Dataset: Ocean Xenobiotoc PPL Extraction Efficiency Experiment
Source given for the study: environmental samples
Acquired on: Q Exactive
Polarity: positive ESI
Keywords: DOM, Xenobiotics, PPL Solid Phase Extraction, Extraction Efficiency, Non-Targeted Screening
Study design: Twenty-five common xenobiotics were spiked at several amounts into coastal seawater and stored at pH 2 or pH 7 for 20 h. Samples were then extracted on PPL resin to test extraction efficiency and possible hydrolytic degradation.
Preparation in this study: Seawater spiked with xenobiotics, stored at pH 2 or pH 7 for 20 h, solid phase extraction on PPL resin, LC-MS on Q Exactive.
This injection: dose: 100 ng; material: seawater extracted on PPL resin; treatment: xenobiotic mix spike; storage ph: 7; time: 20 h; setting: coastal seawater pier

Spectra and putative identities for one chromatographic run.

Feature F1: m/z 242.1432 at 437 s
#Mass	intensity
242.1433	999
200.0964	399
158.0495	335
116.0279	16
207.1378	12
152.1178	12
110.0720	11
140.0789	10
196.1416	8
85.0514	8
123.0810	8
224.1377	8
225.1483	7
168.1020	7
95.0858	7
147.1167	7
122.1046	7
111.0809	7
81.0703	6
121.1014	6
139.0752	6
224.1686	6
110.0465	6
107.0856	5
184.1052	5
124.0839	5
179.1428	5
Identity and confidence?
[M+H]+, C10H19N5S, CSc1nc(NC(C)C)nc(NC(C)C)n1, Prometryn [level 2] No standard was run, so an isomer is possible. Compound class: Triazines.
Annotated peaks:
- 110.0720 = C5H8N3+
- 116.0279 = C3H6N3S+
- 152.1178 = C8H14N3+
- 200.0964 = C7H14N5S+
- 242.1433 = precursor

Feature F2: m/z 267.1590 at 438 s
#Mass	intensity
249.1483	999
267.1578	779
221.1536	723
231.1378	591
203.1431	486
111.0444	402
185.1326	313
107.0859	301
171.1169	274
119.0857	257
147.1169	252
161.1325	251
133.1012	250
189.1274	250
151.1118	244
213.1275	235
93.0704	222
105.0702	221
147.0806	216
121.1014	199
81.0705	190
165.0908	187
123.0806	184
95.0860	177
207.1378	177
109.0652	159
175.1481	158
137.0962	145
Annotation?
C15H22O4, [M+H]+: Verrucarol or an isomer (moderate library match). OCC12CCC(C)=CC1OC1CC(O)C2(C)C12CO2 Could also be CC(C(=O)O)=C1CCC2(C)CCC(O)C(C)C2C1=O. (Prenol lipids).
Annotated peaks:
- 81.0705 = C6H9+
- 93.0704 = C7H9+
- 95.0860 = C7H11+
- 105.0702 = C8H9+
- 107.0859 = C8H11+
- 109.0652 = C7H9O+
- 119.0857 = C9H11+
- 123.0806 = C8H11O+
- 137.0962 = C9H13O+
- 147.1169 = C11H15+
- 161.1325 = C12H17+
- 171.1169 = C13H15+
- 175.1481 = C13H19+
- 185.1326 = C14H17+
- 189.1274 = C13H17O+
- 203.1431 = C14H19O+
- 213.1275 = C15H17O+
- 221.1536 = C14H21O2+
- 231.1378 = C15H19O2+
- 249.1483 = C15H21O3+
- 267.1578 = precursor

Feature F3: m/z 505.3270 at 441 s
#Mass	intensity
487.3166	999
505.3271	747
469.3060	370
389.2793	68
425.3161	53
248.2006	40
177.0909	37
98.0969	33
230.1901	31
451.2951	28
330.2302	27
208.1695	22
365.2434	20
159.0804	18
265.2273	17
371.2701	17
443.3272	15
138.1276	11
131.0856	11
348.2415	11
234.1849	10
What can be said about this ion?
The ion is C28H45N2O6+. (p = 0.97).
Annotated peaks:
- 248.2006 = C16H26NO+
- 425.3161 = C27H41N2O2+
- 469.3060 = C28H41N2O4+
- 487.3166 = C28H43N2O5+
- 505.3271 = precursor

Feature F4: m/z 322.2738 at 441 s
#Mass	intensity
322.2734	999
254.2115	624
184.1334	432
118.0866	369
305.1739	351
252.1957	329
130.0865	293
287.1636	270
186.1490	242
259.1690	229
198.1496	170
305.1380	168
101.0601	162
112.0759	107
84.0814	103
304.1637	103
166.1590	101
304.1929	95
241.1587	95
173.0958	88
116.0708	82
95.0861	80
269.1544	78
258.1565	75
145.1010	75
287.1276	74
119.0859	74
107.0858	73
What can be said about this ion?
The ion is C20H36NO2+. (p = 0.91).
Annotated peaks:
- 84.0814 = C5H10N+
- 95.0861 = C7H11+
- 101.0601 = C5H9O2+
- 107.0858 = C8H11+
- 112.0759 = C6H10NO+
- 116.0708 = C5H10NO2+
- 118.0866 = C5H12NO2+
- 119.0859 = C9H11+
- 130.0865 = C6H12NO2+
- 145.1010 = C11H13+
- 166.1590 = C11H20N+
- 173.0958 = C12H13O+
- 184.1334 = C10H18NO2+
- 186.1490 = C10H20NO2+
- 198.1496 = C11H20NO2+
- 252.1957 = C15H26NO2+
- 254.2115 = C15H28NO2+
- 322.2734 = precursor

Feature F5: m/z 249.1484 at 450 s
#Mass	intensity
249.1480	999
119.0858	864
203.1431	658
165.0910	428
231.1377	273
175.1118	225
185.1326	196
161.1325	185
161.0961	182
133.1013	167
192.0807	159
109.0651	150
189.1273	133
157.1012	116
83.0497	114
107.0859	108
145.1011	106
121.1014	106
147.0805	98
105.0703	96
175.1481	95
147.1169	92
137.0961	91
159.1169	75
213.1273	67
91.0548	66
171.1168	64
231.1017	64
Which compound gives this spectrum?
The ion is C15H21O3+. (p = 1.00).
Annotated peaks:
- 83.0497 = C5H7O+
- 91.0548 = C7H7+
- 105.0703 = C8H9+
- 107.0859 = C8H11+
- 109.0651 = C7H9O+
- 119.0858 = C9H11+
- 137.0961 = C9H13O+
- 145.1011 = C11H13+
- 147.0805 = C10H11O+
- 147.1169 = C11H15+
- 157.1012 = C12H13+
- 159.1169 = C12H15+
- 161.0961 = C11H13O+
- 161.1325 = C12H17+
- 165.0910 = C10H13O2+
- 171.1168 = C13H15+
- 175.1118 = C12H15O+
- 175.1481 = C13H19+
- 185.1326 = C14H17+
- 189.1273 = C13H17O+
- 203.1431 = C14H19O+
- 213.1273 = C15H17O+
- 231.1377 = C15H19O2+
- 249.1480 = precursor

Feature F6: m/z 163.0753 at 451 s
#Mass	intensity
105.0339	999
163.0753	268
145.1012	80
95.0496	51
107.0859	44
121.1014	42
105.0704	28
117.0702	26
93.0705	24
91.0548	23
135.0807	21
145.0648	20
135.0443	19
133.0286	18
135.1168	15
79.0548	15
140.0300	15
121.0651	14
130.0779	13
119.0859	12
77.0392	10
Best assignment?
The ion is C10H11O2+. (p = 1.00).
Annotated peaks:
- 95.0496 = C6H7O+
- 105.0339 = C7H5O+
- 107.0859 = C8H11+
- 163.0753 = precursor

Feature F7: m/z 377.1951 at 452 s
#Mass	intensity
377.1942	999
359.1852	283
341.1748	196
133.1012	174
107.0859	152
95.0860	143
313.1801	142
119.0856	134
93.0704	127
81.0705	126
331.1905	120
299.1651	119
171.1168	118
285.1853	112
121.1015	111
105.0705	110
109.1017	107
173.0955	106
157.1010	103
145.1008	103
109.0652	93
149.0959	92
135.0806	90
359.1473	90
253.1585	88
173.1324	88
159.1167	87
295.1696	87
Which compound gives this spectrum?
Unassigned.

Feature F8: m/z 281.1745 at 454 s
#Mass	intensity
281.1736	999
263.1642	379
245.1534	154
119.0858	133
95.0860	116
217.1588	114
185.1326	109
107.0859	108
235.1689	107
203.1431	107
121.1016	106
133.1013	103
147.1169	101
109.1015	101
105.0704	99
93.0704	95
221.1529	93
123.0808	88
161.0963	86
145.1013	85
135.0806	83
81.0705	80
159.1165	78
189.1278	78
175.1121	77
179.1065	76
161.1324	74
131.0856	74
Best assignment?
No annotation.
